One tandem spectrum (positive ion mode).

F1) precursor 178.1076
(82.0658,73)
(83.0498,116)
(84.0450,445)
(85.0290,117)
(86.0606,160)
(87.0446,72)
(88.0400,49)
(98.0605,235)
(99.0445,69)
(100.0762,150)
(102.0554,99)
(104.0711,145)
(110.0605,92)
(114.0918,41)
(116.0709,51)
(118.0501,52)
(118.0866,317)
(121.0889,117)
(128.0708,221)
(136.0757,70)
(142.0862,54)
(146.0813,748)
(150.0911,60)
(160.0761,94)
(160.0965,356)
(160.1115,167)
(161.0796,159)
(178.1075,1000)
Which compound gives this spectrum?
C7H16NO4+; most likely C7H15NO4 as [M+H]+. No structure assigned. Likely class: Organooxygen compounds. It comes off at 0.6 min.
Peaks:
  178.1075: C7H16NO4+ precursor
  160.0965: C7H14NO3+
  146.0813: C6H12NO3+
  142.0862: C7H12NO2+
  128.0708: C6H10NO2+
  118.0866: C5H12NO2+
  118.0501: C4H8NO3+
  116.0709: C5H10NO2+
  114.0918: C6H12NO+
  110.0605: C6H8NO+
  104.0711: C4H10NO2+
  102.0554: C4H8NO2+
  100.0762: C5H10NO+
  99.0445: C5H7O2+
  98.0605: C5H8NO+
  88.0400: C3H6NO2+
  87.0446: C4H7O2+
  86.0606: C4H8NO+
  85.0290: C4H5O2+
  84.0450: C4H6NO+
  83.0498: C5H7O+
  82.0658: C5H8N+

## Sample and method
Source given for the study: environmental samples
Instrument: Q Exactive
Study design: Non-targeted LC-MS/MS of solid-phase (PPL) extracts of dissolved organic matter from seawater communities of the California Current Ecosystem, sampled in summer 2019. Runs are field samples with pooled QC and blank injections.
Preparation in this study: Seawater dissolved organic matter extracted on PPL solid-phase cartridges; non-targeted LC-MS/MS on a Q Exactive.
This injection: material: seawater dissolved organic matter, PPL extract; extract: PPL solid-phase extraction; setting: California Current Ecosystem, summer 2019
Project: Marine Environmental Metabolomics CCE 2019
